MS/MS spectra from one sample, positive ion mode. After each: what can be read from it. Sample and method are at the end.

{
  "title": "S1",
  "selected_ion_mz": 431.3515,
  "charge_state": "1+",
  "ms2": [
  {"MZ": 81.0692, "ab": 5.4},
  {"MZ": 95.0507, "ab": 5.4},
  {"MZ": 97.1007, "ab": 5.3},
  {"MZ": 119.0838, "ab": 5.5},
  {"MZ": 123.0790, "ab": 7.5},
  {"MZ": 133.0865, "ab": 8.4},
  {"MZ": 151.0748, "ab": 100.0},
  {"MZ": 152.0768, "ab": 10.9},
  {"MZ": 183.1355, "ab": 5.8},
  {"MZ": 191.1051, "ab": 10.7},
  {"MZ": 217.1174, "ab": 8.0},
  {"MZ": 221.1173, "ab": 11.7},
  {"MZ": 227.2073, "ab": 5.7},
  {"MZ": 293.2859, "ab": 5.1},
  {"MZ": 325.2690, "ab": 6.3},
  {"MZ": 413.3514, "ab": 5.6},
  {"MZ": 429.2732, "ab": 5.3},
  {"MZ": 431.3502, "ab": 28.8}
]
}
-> Fragments: 221.1173 C13H17O3+, 191.1051 C12H15O2+, 151.0748 C9H11O2+, 123.0790 C8H11O+, 97.1007 C7H13+, 81.0692 C6H9+. Composition C28H47O3+; not identified further. (p = 0.93). It comes off at 5.8 min.

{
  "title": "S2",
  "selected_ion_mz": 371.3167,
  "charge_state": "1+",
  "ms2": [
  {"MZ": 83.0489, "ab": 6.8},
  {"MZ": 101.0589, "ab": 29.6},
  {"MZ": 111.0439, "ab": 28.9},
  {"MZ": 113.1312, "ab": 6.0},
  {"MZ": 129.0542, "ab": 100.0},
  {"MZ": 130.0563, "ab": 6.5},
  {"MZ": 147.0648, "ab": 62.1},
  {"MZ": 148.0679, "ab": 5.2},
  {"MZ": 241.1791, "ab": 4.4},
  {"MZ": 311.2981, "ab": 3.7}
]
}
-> Formula C22H42O4, ion [M+H]+. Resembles Di(2-ethylhexyl) adipate (CCCCC(CC)COC(=O)CCCCC(=O)OCC(CC)CCCC) but not peak for peak; possibly an isomer. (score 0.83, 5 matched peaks). It comes off at 7.6 min.

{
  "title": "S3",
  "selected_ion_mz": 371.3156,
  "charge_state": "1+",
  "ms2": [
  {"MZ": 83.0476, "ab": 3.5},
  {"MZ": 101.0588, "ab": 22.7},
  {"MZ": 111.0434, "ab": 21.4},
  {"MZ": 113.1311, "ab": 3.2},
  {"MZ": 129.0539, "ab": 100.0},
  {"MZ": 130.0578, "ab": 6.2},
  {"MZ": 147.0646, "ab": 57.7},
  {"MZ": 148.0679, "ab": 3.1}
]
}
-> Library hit: Di(2-ethylhexyl) adipate; C22H42O4; [M+H]+; CCCCC(CC)COC(=O)CCCCC(=O)OCC(CC)CCCC. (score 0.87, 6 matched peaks). It comes off at 7.6 min.

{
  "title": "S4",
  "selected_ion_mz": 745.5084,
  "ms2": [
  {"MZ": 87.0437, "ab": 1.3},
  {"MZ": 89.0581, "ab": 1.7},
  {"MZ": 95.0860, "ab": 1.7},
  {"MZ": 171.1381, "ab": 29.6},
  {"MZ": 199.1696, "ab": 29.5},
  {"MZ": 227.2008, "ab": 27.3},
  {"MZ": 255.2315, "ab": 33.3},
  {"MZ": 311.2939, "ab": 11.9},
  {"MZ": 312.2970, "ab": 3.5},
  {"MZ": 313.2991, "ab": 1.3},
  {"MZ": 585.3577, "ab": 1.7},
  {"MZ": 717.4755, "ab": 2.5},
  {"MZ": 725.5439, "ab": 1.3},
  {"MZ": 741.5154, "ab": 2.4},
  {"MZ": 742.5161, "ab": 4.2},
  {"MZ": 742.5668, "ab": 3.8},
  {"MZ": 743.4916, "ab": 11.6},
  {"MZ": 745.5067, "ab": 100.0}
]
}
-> Unknown. It comes off at 7.8 min.

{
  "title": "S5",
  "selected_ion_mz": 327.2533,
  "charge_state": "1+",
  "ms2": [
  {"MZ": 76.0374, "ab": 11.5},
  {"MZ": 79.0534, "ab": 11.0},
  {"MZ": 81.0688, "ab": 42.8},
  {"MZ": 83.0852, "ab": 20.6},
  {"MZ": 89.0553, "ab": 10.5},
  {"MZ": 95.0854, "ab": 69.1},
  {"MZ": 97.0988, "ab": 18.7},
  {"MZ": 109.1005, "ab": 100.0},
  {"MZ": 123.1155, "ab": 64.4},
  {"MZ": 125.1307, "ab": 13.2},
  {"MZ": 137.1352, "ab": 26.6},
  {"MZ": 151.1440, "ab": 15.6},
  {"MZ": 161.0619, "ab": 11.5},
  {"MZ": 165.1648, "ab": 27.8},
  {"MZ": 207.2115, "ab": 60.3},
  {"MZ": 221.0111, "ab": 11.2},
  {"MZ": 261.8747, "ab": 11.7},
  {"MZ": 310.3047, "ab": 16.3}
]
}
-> Main product ions: 123.1155 C9H15+, 109.1005 C8H13+, 95.0854 C7H11+, 83.0852 C6H11+, 81.0688 C6H9+, 79.0534 C6H7+. Composition C19H35O4+; not identified further. (p = 0.99). It comes off at 5.8 min.

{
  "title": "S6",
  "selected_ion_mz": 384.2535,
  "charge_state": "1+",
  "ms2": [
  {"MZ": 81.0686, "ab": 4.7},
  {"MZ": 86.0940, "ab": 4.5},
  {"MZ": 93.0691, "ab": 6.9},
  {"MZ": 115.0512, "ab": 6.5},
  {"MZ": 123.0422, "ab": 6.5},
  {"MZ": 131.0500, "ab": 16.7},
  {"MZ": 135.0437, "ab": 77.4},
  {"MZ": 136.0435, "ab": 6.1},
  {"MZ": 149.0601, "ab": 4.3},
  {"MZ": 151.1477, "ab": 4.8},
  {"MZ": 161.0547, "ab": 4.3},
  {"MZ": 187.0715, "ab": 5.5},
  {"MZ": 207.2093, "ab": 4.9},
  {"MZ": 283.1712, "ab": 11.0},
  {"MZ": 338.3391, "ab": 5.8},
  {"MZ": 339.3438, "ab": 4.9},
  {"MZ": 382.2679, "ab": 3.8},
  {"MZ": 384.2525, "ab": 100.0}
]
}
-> Composition C24H34NO3+; not identified further. (p = 1.00). It comes off at 5.8 min.

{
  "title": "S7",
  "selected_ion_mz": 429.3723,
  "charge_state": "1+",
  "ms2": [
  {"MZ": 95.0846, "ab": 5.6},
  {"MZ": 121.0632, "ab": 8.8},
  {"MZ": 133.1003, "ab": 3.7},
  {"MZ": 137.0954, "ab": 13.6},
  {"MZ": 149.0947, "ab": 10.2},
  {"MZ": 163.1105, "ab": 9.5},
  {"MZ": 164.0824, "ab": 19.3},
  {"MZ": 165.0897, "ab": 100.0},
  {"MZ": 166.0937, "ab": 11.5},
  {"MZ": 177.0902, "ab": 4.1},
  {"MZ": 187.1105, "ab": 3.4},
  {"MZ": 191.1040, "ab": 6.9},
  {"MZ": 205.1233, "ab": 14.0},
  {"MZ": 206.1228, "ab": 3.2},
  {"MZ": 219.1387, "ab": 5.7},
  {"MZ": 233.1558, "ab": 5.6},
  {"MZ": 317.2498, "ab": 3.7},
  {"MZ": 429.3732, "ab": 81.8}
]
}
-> Composition C29H49O2+; not identified further. (p = 0.99). It comes off at 9.2 min.

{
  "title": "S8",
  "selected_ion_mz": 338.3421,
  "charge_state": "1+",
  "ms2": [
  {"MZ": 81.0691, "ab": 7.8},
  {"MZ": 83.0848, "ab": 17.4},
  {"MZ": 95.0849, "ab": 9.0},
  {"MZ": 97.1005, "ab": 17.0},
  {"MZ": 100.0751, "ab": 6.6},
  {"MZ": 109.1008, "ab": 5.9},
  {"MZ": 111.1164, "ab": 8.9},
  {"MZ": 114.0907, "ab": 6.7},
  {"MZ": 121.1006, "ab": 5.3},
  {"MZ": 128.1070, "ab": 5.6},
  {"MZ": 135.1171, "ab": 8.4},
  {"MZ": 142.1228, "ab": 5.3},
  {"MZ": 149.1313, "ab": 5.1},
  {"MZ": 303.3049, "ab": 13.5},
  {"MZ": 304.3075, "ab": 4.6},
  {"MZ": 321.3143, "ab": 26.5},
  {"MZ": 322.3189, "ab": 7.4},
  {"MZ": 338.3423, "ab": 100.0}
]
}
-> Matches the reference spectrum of FA 22:1 amide: C22H43NO, ion [M+H]+. It comes off at 7.7 min.

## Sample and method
Species: Homo sapiens
Acquired on: maXis
Run details: method: maXis QTOF LC-MS; treatment: diet with more than 30 types of plants
Project: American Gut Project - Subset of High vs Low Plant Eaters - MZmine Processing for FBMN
